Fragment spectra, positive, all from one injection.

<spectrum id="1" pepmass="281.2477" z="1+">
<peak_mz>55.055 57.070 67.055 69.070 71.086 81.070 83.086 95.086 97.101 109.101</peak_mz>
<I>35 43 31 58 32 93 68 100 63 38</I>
<assignment>"C4H7+" "C4H9+" "C5H7+" "C5H9+" "C5H11+" "C6H9+" "C6H11+" "C7H11+" "C7H13+" "C8H13+"</assignment>
</spectrum>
Composition C18H33O2+; not identified further. Estimated probability 1.00. tR 354 s.

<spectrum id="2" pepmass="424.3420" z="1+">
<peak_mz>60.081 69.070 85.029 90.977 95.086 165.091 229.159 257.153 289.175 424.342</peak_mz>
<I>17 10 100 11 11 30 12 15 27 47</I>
<assignment>"C3H10N+" "C5H9+" "C4H5O2+" "" "C7H11+" "C10H13O2+" "C16H21O+" "" "" "C25H46NO4+ (precursor)"</assignment>
</spectrum>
Composition C25H46NO4+; not identified further. Class: Fatty Acyls. Estimated probability 0.98. tR 324 s.

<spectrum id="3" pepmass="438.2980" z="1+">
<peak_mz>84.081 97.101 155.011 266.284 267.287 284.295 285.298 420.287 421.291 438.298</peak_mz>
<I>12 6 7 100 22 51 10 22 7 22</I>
<assignment>"C5H10N+" "C7H13+" "C3H8O5P+" "C18H36N+" "" "C18H38NO+" "" "C21H43NO5P+ (loss of H2O)" "" "C21H45NO6P+ (precursor)"</assignment>
</spectrum>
C21H44NO6P, [M+H]+: LPE O-16:1 or an isomer (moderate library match). tR 321 s.

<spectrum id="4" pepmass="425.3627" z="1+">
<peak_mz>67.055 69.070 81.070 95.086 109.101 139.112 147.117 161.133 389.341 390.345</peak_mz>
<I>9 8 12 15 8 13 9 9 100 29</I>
<assignment>"C5H7+" "C5H9+" "C6H9+" "C7H11+" "C8H13+" "C9H15O+" "C11H15+" "C12H17+" "C26H45O2+ (loss of 2 H2O)" ""</assignment>
</spectrum>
Likely formula C26H48O4 ([M+H]+, ion C26H49O4+). Class: Fatty Acyls. Estimated probability 0.88. tR 378 s.

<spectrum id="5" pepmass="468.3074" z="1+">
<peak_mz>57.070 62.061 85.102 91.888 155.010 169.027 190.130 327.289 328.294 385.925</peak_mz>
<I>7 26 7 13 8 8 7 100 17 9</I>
<assignment>"C4H9+" "C2H8NO+" "C6H13+" "" "C3H8O5P+" "" "" "C20H39O3+" "" ""</assignment>
</spectrum>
Fragments are those of a lysophosphatidylethanolamine. Mass fits LPE 17:0, C22H46NO7P, as [M+H]+. tR 326 s.

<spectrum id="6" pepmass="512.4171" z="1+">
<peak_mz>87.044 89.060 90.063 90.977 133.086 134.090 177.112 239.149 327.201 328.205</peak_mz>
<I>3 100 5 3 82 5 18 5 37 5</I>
<assignment>"" "C4H9O2+" "" "" "C6H13O3+" "" "C8H17O4+" "C10H23O6+" "C14H31O8+" ""</assignment>
</spectrum>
Likely formula C26H54O8 ([M+NH4]+, ion C26H58NO8+). Estimated probability 0.96. tR 351 s.
Structure candidates for C26H54O8 [M+NH4]+, most likely first: Dodecylheptaglycol, CCCCCCCCCCCCOCCOCCOCCOCCOCCOCCOCCO 30% | CCCCCCCCCCC(C)OCCOCCOCCOCCOCCOCCOCCO (in silico) 5% | not listed 65%

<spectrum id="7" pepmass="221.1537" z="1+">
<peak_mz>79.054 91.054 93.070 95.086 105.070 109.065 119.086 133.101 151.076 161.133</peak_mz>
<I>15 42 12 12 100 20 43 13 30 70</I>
<assignment>"C6H7+" "C7H7+" "C7H9+" "C7H11+" "C8H9+" "C7H9O+" "C9H11+" "C10H13+ (loss of C4H8O2)" "C9H11O2+ (loss of C5H10)" "C12H17+ (loss of C2H4O2)"</assignment>
</spectrum>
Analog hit: Dihydrojasmonic Acid | CCCCCC1C(=O)CCC1CC(=O)O | [M+H-H2O]+ | delta +26.0157 | +C2H2. Ion formula C14H21O2+. Reads as C2H2 more (two carbons and a double bond). The link is tentative. tR 376 s.

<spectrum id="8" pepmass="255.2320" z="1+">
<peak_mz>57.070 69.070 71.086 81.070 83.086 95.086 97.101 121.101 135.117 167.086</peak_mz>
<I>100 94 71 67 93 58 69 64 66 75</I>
<assignment>"C4H9+" "C5H9+" "C5H11+" "C6H9+" "C6H11+" "C7H11+" "C7H13+" "C9H13+" "C10H15+" ""</assignment>
</spectrum>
Composition C16H31O2+; not identified further. Estimated probability 1.00. tR 387 s.

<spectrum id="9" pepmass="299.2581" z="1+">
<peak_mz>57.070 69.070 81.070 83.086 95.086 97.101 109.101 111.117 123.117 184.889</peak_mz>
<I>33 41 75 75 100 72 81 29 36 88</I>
<assignment>"C4H9+" "C5H9+" "C6H9+" "C6H11+" "C7H11+" "C7H13+" "C8H13+" "C8H15+" "C9H15+" ""</assignment>
</spectrum>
Composition C18H35O3+; not identified further. Estimated probability 1.00. tR 354 s.

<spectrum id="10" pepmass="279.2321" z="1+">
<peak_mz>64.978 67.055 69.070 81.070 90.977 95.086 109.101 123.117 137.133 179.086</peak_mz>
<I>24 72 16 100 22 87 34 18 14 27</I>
<assignment>"" "C5H7+" "C5H9+" "C6H9+" "" "C7H11+" "C8H13+" "C9H15+" "C10H17+" ""</assignment>
</spectrum>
Composition C18H31O2+; not identified further. Class: Fatty Acyls. Estimated probability 1.00. tR 322 s.

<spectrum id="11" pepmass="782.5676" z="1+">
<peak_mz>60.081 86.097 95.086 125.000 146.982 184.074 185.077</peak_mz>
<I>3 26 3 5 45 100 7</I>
<assignment>"" "C5H12N+" "" "" "C2H5NaO4P+" "" ""</assignment>
</spectrum>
Composition C42H82NNaO8P+; not identified further. Estimated probability 0.95. tR 377 s.

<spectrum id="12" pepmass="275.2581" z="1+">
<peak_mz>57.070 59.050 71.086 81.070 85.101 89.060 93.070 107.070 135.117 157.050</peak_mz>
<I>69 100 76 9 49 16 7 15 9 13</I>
<assignment>"C4H9+" "C3H7O+" "C5H11+" "C6H9+" "C6H13+" "" "C7H9+" "C4H11O3+" "C10H15+" ""</assignment>
</spectrum>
Likely formula C16H34O3 ([M+H]+, ion C16H35O3+). Estimated probability 0.95. tR 364 s.
Structure candidates for C16H34O3 [M+H]+, most likely first: 1-(1-decoxypropan-2-yloxy)propan-2-ol, CCCCCCCCCCOCC(C)OCC(C)O 11% | CC(C)CCCC(C)CCOCC(C)OCC(C)O (in silico) 8% | not listed 81%

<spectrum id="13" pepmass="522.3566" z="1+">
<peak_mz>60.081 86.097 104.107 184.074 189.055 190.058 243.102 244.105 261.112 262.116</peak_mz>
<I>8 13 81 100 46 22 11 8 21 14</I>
<assignment>"C3H10N+" "C5H12N+" "C5H14NO+" "C5H15NO4P+" "C11H9O3+" "" "C15H15O3+" "" "C15H17O4+" ""</assignment>
</spectrum>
[M+H]+ of LPC 18:1, C26H52NO7P (rule-based lipid annotation). tR 327 s.

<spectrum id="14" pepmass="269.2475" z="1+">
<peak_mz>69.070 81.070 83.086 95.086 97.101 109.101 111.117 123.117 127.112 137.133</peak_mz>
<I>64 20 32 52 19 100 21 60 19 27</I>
<assignment>"C5H9+" "C6H9+" "C6H11+" "C7H11+" "C7H13+" "C8H13+" "C8H15+" "C9H15+" "C8H15O+" "C10H17+"</assignment>
</spectrum>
Likely formula C17H32O2 ([M+H]+, ion C17H33O2+). Estimated probability 0.86. tR 339 s.
Structure candidates for C17H32O2 [M+H]+, most likely first: CC(O)CC1C(C)(O)CCC2C(C)(C)CCCC21C 16% | not listed 84%

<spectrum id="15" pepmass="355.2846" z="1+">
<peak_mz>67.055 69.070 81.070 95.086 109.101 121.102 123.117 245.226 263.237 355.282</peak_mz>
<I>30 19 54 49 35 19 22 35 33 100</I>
<assignment>"" "" "C6H9+" "C7H11+" "C8H13+" "C9H13+" "C9H15+" "C18H29+" "C18H31O+ (loss of C3H8O3)" "C21H39O4+ (precursor)"</assignment>
</spectrum>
Level 3: C21H38O4 | [M+H]+ | MG 18:2 or isomer. tR 373 s.

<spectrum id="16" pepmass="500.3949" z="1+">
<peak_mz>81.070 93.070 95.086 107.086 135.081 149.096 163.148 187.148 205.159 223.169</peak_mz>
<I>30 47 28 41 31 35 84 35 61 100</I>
<assignment>"C6H9+" "C7H9+" "C7H11+" "C8H11+" "C9H11O+" "C10H13O+" "C12H19+" "C14H19+" "C14H21O+" "C14H23O2+"</assignment>
</spectrum>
Likely formula C28H50O6 ([M+NH4]+, ion C28H54NO6+). Estimated probability 0.99. tR 362 s.

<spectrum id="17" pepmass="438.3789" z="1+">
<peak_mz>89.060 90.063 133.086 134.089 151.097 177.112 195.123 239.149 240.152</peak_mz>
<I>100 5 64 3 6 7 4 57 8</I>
<assignment>"" "" "" "" "C6H15O4+" "" "" "C10H23O6+" ""</assignment>
</spectrum>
Likely formula C23H48O6 ([M+NH4]+, ion C23H52NO6+). Estimated probability 0.90. tR 372 s.
Structure candidates for C23H48O6 [M+NH4]+, most likely first: 2-[2-[2-[2-(2-tridecoxyethoxy)ethoxy]ethoxy]ethoxy]ethanol, CCCCCCCCCCCCCOCCOCCOCCOCCOCCO 13% | CCCCCCCCCCCC(C)OCCOCCOCCOCCOCCO (in silico) 8% | CCCCCCCC(CCCCC)OCCOCCOCCOCCOCCO 3% | not listed 76%

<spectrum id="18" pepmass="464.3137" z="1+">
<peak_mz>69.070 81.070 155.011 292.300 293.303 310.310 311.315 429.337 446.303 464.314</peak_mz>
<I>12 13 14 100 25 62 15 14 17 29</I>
<assignment>"" "C6H9+" "C3H8O5P+" "C20H38N+" "" "C20H40NO+" "" "" "" "C23H47NO6P+ (precursor)"</assignment>
</spectrum>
[M+H]+ of C23H46NO6P. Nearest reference: LPE O-18:2; the fit is partial. tR 328 s.

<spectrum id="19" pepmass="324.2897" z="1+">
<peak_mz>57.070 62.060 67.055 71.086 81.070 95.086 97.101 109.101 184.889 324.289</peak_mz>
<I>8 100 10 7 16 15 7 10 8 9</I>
<assignment>"C4H9+" "C2H8NO+" "C5H7+" "C5H11+" "C6H9+" "C7H11+" "C7H13+" "C8H13+" "" "C20H38NO2+ (precursor)"</assignment>
</spectrum>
NAE 18:2, C20H37NO2, [M+H]+; N-acylethanolamine by its class-specific fragments. tR 352 s.

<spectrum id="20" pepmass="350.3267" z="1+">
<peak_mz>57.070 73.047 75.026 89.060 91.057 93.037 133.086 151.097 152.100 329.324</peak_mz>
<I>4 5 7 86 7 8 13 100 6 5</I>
<assignment>"" "" "" "" "" "" "" "C6H15O4+" "" ""</assignment>
</spectrum>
Likely formula C19H40O4 ([M+NH4]+, ion C19H44NO4+). Estimated probability 0.93. tR 374 s.
Structure candidates for C19H40O4 [M+NH4]+, most likely first: 2-[2-(2-tridecoxyethoxy)ethoxy]ethanol, CCCCCCCCCCCCCOCCOCCOCCO 50% | 2-[2-(2-tridecan-2-yloxyethoxy)ethoxy]ethanol, CCCCCCCCCCCC(C)OCCOCCOCCO 9% | not listed 41%

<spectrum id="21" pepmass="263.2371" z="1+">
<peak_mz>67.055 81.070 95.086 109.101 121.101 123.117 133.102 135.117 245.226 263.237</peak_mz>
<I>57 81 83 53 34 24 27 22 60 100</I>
<assignment>"C5H7+" "C6H9+" "C7H11+" "C8H13+" "C9H13+" "C9H15+" "C10H13+" "C10H15+" "C18H29+ (loss of H2O)" "C18H31O+ (precursor)"</assignment>
</spectrum>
Composition C18H31O+; not identified further. Estimated probability 1.00. tR 394 s.

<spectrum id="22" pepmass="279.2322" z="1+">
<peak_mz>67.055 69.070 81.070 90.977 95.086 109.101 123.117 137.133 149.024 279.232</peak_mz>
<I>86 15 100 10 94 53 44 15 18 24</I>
<assignment>"C5H7+" "C5H9+" "C6H9+" "" "C7H11+" "C8H13+" "C9H15+" "C10H17+" "" "C18H31O2+ (precursor)"</assignment>
</spectrum>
Composition C18H31O2+; not identified further. Estimated probability 1.00. tR 374 s.

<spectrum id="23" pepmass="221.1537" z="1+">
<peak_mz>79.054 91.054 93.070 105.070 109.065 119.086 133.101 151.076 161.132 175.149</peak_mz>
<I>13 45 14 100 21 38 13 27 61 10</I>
<assignment>"C6H7+" "C7H7+" "C7H9+" "C8H9+" "C7H9O+" "C9H11+" "C10H13+ (loss of C4H8O2)" "C9H11O2+ (loss of C5H10)" "C12H17+ (loss of C2H4O2)" "C13H19+ (loss of CH2O2)"</assignment>
</spectrum>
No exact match. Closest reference: Dihydrojasmonic Acid, CCCCCC1C(=O)CCC1CC(=O)O ([M+H-H2O]+ 195.1380), shifted by +26.0157 (+C2H2). That gives C14H21O2+. Likely change: C2H2 more (two carbons and a double bond). The link is tentative. tR 355 s.

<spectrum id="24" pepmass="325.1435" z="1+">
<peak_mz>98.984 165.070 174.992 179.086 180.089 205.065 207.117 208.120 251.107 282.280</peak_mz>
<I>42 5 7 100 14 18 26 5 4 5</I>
<assignment>"" "C13H9+" "" "C14H11+" "" "C15H9O+" "C16H15+" "" "C17H15O2+ (loss of C3H6O2)" ""</assignment>
</spectrum>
Likely formula C20H20O4 ([M+H]+, ion C20H21O4+). Estimated probability 0.93. tR 322 s.
Structure candidates for C20H20O4 [M+H]+, most likely first: ethyl 9-(2-ethoxy-2-oxoethyl)fluorene-9-carboxylate, CCOC(=O)CC1(C(=O)OCC)c2ccccc2-c2ccccc21 30% | CCOC(=O)C1(C(=O)OCC)Cc2ccccc2-c2ccccc21 (in silico) 8% | diethyl 2-(9H-fluoren-9-yl)propanedioate, CCOC(=O)C(C(=O)OCC)C1c2ccccc2-c2ccccc21 7% | not listed 55%

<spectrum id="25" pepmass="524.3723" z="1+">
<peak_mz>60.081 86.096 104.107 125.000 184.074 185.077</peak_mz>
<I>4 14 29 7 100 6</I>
<assignment>"" "C5H12N+" "C5H14NO+" "C2H6O4P+" "C5H15NO4P+" ""</assignment>
</spectrum>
LPC 18:0, C26H54NO7P, [M+H]+; lysophosphatidylcholine by its class-specific fragments. Branching and the place of the chain on the backbone are not determined. tR 338 s.

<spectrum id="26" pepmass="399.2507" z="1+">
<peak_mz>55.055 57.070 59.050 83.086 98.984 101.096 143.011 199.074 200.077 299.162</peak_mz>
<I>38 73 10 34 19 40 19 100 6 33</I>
<assignment>"C4H7+" "C4H9+ from *CCCC" "C3H7O+" "C6H11+" "H4O4P+" "C6H13O+ from *CCOCCCC" "C2H8O5P+" "C6H16O5P+" "" "C12H28O6P+ from *OP(=O)(OCCOCCCC)OCCOCCCC"</assignment>
</spectrum>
[M+H]+ of C18H39O7P: Tri(butoxyethyl)phosphate, CCCCOCCOP(=O)(OCCOCCCC)OCCOCCCC. Estimated probability 0.96. tR 332 s.
Structure candidates for C18H39O7P [M+H]+, most likely first: Tri(butoxyethyl)phosphate, CCCCOCCOP(=O)(OCCOCCCC)OCCOCCCC 96% | not listed 4%

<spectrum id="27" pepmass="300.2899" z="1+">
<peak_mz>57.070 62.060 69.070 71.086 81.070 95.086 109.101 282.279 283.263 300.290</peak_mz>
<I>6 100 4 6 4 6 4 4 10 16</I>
<assignment>"C4H9+" "C2H8NO+" "C5H9+" "C5H11+" "C6H9+" "C7H11+" "C8H13+" "C18H36NO+ (loss of H2O)" "C18H35O2+ (loss of NH3)" "C18H38NO2+ (precursor)"</assignment>
</spectrum>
Neutral formula C18H37NO2 ([M+H]+); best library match Palmitoylethanolamide, SMILES CCCCCCCCCCCCCCCC(=O)NCCO. The spectrum does not place double bonds or branches. tR 367 s.

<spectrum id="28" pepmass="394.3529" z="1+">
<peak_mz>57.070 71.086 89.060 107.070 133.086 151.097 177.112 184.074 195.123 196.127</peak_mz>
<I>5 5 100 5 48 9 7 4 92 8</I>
<assignment>"C4H9+" "C5H11+" "" "C4H11O3+" "" "C6H15O4+" "" "" "C8H19O5+" ""</assignment>
</spectrum>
Likely formula C21H44O5 ([M+NH4]+, ion C21H48NO5+). Estimated probability 0.98. tR 372 s.
Structure candidates for C21H44O5 [M+NH4]+, most likely first: 2-[2-[2-(2-tridecoxyethoxy)ethoxy]ethoxy]ethanol, CCCCCCCCCCCCCOCCOCCOCCOCCO 13% | 2-[2-[2-(2-tridecan-7-yloxyethoxy)ethoxy]ethoxy]ethanol, CCCCCCC(CCCCCC)OCCOCCOCCOCCO 6% | CCCCCCCCCCCC(C)OCCOCCOCCOCCO (in silico) 4% | not listed 77%

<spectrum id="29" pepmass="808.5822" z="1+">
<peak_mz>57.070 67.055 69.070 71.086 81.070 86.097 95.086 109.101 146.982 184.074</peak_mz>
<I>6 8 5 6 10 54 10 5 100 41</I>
<assignment>"" "" "" "C5H11+" "C6H9+" "C5H12N+" "C7H11+" "C8H13+" "C2H5NaO4P+" ""</assignment>
</spectrum>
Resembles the [M+Na]+ spectrum of PC 34:1 (m/z 782.5670); the precursor differs by +C2H2. Formula C44H84NO8P, [M+Na]+. Treat the relationship as a lead only. tR 391 s.

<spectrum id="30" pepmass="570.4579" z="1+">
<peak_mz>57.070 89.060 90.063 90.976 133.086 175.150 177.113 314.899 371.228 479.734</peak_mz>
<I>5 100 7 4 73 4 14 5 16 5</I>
<assignment>"C4H9+" "C4H9O2+" "" "" "C6H13O3+" "" "C8H17O4+" "" "C16H35O9+" ""</assignment>
</spectrum>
Likely formula C29H60O9 ([M+NH4]+, ion C29H64NO9+). Estimated probability 0.94. tR 368 s.
Structure candidates for C29H60O9 [M+NH4]+, most likely first: CCCCCCCCCCCC(C)OCCOCCOCCOCCOCCOCCOCCOCCO 26% | CCCCCCCCCCCCCOCCOCCOCCOCCOCCOCCOCCOCCO 14% | CCCCCCCCCCC(CC)OCCOCCOCCOCCOCCOCCOCCOCCO (in silico) 4% | CCCCCCC(CCCCCC)OCCOCCOCCOCCOCCOCCOCCOCCO (in silico) 3% | not listed 53%

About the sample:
Organism or sample type: Homo sapiens
Instrument: Q Exactive
Study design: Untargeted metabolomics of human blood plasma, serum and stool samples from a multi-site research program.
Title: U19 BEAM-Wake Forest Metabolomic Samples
Keywords: Serum, Plasma, Fecal
